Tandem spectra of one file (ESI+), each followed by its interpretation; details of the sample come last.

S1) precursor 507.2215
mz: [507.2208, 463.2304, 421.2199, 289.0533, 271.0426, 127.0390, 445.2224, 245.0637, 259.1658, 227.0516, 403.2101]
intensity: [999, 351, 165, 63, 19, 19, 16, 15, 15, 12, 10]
annotation: ["precursor", "C23H36NaO8+ loss of CO2", "C21H34NaO7+ loss of C3H2O3", "C9H14NaO9+", "C9H12NaO8+", "C6H7O3+", "C23H34NaO7+ loss of CH2O3", "C8H14NaO7+", null, null, null]
ID: Likely formula C24H36O10 ([M+Na]+, ion C24H36NaO10+). Confidence 0.90. RT = 346 s

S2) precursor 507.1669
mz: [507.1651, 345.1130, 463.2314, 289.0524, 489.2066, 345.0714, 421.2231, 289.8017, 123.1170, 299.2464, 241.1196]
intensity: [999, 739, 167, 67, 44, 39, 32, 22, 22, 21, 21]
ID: No annotation. RT = 349 s

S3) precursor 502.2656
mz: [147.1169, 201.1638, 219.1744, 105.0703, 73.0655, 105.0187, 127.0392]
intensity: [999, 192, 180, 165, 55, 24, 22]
annotation: ["C11H15+", "C15H21+", "C15H23O+", "C8H9+", "C4H9O+", null, null]
ID: Likely formula C24H36O10 ([M+NH4]+, ion C24H40NO10+). Class: Prenol lipids. Confidence 0.96. RT = 347 s

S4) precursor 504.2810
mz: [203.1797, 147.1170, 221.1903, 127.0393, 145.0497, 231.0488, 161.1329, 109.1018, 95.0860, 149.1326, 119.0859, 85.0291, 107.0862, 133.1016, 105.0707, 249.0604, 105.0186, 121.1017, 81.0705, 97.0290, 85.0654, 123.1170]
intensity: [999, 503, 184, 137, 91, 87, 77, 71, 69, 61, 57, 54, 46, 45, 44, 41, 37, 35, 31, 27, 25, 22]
annotation: ["C15H23+", "C11H15+", "C15H25O+", "C6H7O3+", "C6H9O4+", null, "C12H17+", "C8H13+", "C7H11+", "C11H17+", "C9H11+", "C4H5O2+", "C8H11+", "C10H13+", "C8H9+", "C9H13O8+", null, null, null, null, null, null]
ID: Likely formula C24H38O10 ([M+NH4]+, ion C24H42NO10+). Confidence 0.98. RT = 356 s

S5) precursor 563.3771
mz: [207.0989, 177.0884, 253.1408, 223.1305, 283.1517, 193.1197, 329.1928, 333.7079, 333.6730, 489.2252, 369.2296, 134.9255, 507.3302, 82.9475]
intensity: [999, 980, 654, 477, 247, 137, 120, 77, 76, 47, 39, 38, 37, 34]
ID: No confident match or formula. RT = 349 s

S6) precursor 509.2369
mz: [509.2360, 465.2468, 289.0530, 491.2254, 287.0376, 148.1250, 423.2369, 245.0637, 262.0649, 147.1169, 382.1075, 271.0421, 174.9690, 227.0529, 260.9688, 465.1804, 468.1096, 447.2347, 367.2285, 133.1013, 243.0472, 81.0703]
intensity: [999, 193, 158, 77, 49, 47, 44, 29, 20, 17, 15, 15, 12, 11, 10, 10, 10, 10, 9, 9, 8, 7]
annotation: ["precursor", "C23H38NaO8+ loss of CO2", "C9H14NaO9+", "C24H36NaO9+ loss of H2O", "C9H12NaO9+", "C11H16+•", "C21H36NaO7+ loss of C3H2O3", "C8H14NaO7+", null, "C11H15+", null, null, null, "C8H12NaO6+", null, null, null, null, null, "C10H13+", null, null]
ID: Likely formula C24H38O10 ([M+Na]+, ion C24H38NaO10+). Confidence 0.96. RT = 356 s

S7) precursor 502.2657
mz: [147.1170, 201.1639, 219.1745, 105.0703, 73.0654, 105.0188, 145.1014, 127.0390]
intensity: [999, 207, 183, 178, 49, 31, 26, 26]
annotation: ["C11H15+", "C15H21+", "C15H23O+", "C8H9+", "C4H9O+", null, null, null]
ID: Likely formula C24H36O10 ([M+NH4]+, ion C24H40NO10+). Class: Prenol lipids. Confidence 0.96. RT = 346 s

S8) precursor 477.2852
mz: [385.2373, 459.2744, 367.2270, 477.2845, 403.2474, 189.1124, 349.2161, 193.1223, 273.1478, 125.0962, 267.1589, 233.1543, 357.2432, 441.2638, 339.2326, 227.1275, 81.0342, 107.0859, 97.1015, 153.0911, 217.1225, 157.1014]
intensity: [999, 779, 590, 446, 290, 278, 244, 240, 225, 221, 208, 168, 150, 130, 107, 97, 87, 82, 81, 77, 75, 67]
annotation: ["C24H33O4+ loss of C3H8O3", "C27H39O6+ loss of H2O", "C24H31O3+", "precursor", null, "C9H17O4+", "C24H29O2+", "C12H17O2+", null, "C8H13O+", "C15H23O4+", "C15H21O2+", "C23H33O3+", "C27H37O5+ loss of 2 H2O", "C23H31O2+", "C12H19O4+", "C5H5O+", "C8H11+", "C7H13+", "C9H13O2+", "C14H17O2+", "C12H13+"]
ID: The ion is C27H41O7+. Confidence 0.99. RT = 355 s

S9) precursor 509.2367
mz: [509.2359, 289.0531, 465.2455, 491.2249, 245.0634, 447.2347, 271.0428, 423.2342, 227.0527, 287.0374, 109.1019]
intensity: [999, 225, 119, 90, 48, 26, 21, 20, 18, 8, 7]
annotation: ["precursor", "C9H14NaO9+", null, "C24H36NaO9+ loss of H2O", "C8H14NaO7+", null, "C9H12NaO8+", null, "C8H12NaO6+", null, null]
ID: Likely formula C24H38O10 ([M+Na]+, ion C24H38NaO10+). Confidence 0.99. RT = 349 s

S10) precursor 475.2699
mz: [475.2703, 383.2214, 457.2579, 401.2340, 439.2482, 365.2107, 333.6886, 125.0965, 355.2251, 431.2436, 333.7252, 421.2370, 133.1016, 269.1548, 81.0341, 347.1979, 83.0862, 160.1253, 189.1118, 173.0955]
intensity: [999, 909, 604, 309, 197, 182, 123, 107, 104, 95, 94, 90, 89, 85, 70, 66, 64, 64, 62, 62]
annotation: ["precursor", "C24H31O4+ loss of C3H8O3", null, "C24H33O5+ loss of C3H6O2", "C27H35O5+ loss of 2 H2O", null, null, "C8H13O+", null, "C25H35O6+ loss of C2H4O", null, null, "C10H13+", "C18H21O2+", "C5H5O+", null, "C6H11+", null, "C9H17O4+", null]
ID: The ion is C27H39O7+. Confidence 0.97. RT = 347 s

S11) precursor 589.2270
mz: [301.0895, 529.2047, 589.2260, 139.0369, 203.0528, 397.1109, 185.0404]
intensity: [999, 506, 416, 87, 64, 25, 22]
annotation: ["C11H18NaO8+", "C26H34NaO10+ loss of C2H4O2", "precursor", "C5H8NaO3+", "C6H12NaO6+", null, null]
ID: Likely formula C28H38O12 ([M+Na]+, ion C28H38NaO12+). Class: Prenol lipids. Confidence 0.99. RT = 346 s

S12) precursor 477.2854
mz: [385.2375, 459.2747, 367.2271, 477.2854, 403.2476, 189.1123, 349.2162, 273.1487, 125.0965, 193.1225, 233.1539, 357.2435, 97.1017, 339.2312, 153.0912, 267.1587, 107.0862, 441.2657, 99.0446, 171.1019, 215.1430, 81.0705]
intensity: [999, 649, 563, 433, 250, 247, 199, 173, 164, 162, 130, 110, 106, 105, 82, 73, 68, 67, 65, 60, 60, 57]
annotation: ["C24H33O4+ loss of C3H8O3", "C27H39O6+ loss of H2O", "C24H31O3+", "precursor", "C24H35O5+ loss of C3H6O2", "C9H17O4+", "C24H29O2+", "C17H21O3+", "C8H13O+", "C12H17O2+", "C15H21O2+", "C23H33O3+", "C7H13+", null, "C9H13O2+", null, "C8H11+", "C27H37O5+ loss of 2 H2O", "C5H7O2+", "C9H15O3+", "C15H19O+", "C6H9+"]
ID: The ion is C27H41O7+. Confidence 0.99. RT = 356 s

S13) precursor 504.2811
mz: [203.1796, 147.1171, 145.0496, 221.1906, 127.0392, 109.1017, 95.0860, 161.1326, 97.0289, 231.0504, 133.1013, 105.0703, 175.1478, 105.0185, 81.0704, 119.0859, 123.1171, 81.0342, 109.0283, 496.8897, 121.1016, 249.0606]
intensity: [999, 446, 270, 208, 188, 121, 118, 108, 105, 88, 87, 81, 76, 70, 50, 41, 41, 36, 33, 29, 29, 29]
annotation: ["C15H23+", "C11H15+", "C6H9O4+", "C15H25O+", "C6H7O3+", "C8H13+", "C7H11+", "C12H17+", "C5H5O2+", "C9H11O7+", "C10H13+", "C8H9+", "C13H19+", "C3H5O4+", "C6H9+", "C9H11+", "C9H15+", null, null, null, null, null]
ID: Likely formula C24H38O10 ([M+NH4]+, ion C24H42NO10+). Class: Prenol lipids. Confidence 0.98. RT = 360 s

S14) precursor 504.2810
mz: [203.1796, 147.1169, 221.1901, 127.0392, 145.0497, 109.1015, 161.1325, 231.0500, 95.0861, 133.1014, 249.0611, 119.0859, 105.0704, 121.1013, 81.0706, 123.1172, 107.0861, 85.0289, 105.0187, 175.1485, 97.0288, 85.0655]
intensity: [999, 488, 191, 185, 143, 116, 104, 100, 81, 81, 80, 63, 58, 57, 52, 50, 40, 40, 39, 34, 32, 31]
annotation: ["C15H23+", "C11H15+", "C15H25O+", "C6H7O3+", "C6H9O4+", "C8H13+", "C12H17+", "C9H11O7+", "C7H11+", "C10H13+", "C9H13O8+", "C9H11+", "C8H9+", "C9H13+", "C6H9+", "C9H15+", null, null, null, null, null, null]
ID: Likely formula C24H38O10 ([M+NH4]+, ion C24H42NO10+). Class: Prenol lipids. Confidence 0.97. RT = 355 s

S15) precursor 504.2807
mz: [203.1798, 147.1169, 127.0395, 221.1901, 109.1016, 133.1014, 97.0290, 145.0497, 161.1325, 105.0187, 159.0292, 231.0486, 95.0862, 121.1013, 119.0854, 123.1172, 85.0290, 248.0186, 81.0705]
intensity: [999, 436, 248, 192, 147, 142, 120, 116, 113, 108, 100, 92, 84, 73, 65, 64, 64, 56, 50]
annotation: ["C15H23+", "C11H15+", "C6H7O3+", "C15H25O+", "C8H13+", "C10H13+", "C5H5O2+", "C6H9O4+", "C12H17+", "C3H5O4+", "C6H7O5+", null, "C7H11+", "C9H13+", "C9H11+", "C9H15+", "C4H5O2+", null, "C6H9+"]
ID: Likely formula C24H38O10 ([M+NH4]+, ion C24H42NO10+). Confidence 0.98. RT = 353 s

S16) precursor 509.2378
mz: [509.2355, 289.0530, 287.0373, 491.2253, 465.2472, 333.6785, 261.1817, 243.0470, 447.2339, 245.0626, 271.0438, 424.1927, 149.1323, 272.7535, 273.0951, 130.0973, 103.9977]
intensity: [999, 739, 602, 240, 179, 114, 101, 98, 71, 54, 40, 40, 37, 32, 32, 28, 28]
annotation: ["precursor", "C9H14NaO9+", "C9H12NaO9+", "C24H36NaO9+ loss of H2O", "C23H38NaO8+ loss of CO2", null, null, null, null, null, "C9H12NaO8+", null, "C11H17+", null, "C10H18NaO7+", null, null]
ID: Likely formula C24H38O10 ([M+Na]+, ion C24H38NaO10+). Confidence 0.95. RT = 365 s

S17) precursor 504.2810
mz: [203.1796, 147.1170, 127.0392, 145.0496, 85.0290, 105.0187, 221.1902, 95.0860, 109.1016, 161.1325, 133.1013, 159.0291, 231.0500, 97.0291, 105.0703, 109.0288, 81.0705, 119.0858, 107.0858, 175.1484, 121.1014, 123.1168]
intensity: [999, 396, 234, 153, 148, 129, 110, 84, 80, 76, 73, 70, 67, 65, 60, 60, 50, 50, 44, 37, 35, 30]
annotation: ["C15H23+", "C11H15+", "C6H7O3+", "C6H9O4+", "C4H5O2+", "C3H5O4+", "C15H25O+", "C7H11+", "C8H13+", "C12H17+", "C10H13+", "C6H7O5+", "C9H11O7+", "C5H5O2+", "C8H9+", "C6H5O2+", "C6H9+", "C9H11+", "C8H11+", null, null, null]
ID: Likely formula C24H38O10 ([M+NH4]+, ion C24H42NO10+). Class: Prenol lipids. Confidence 0.98. RT = 350 s

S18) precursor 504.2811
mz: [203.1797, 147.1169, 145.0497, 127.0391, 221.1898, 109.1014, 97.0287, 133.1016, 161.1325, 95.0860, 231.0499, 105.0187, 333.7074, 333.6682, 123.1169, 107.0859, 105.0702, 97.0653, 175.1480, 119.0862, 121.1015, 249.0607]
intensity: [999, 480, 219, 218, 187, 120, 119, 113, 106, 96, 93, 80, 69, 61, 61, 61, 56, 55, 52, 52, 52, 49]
annotation: ["C15H23+", "C11H15+", "C6H9O4+", "C6H7O3+", "C15H25O+", "C8H13+", "C5H5O2+", "C10H13+", "C12H17+", "C7H11+", "C9H11O7+", "C3H5O4+", null, null, "C9H15+", "C8H11+", "C8H9+", "C6H9O+", "C13H19+", "C9H11+", "C9H13+", "C9H13O8+"]
ID: Likely formula C24H38O10 ([M+NH4]+, ion C24H42NO10+). Class: Prenol lipids. Confidence 0.95. RT = 359 s

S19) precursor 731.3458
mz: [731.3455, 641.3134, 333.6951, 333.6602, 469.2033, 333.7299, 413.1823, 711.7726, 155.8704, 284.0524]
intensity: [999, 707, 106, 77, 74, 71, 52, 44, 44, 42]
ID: Unassigned. RT = 347 s

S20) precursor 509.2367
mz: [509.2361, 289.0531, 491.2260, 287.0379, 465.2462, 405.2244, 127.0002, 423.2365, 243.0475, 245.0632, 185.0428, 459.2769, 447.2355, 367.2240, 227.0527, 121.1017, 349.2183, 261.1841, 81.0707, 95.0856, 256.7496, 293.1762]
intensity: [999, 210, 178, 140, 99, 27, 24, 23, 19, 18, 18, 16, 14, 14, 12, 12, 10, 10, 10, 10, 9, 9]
annotation: ["precursor", "C9H14NaO9+", "C24H36NaO9+ loss of H2O", "C9H12NaO9+", "C23H38NaO8+ loss of CO2", null, "C3H4NaO4+", "C21H36NaO7+ loss of C3H2O3", "C8H12NaO7+", "C8H14NaO7+", "C6H10NaO5+", null, "C23H36NaO7+ loss of CH2O3", null, "C8H12NaO6+", "C9H13+", null, "C15H26NaO2+", "C6H9+", "C7H11+", null, "C17H25O4+"]
ID: Likely formula C24H38O10 ([M+Na]+, ion C24H38NaO10+). Confidence 0.96. RT = 355 s

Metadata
Species: Liatris spicata
Acquired on: Orbitrap Fusion
Study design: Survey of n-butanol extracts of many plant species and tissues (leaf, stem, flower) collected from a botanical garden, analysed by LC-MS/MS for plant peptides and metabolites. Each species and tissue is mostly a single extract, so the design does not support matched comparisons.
Setting: botanical garden, adult live plants
Material: leaf
Title: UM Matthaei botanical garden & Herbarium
Keywords: Plant peptides
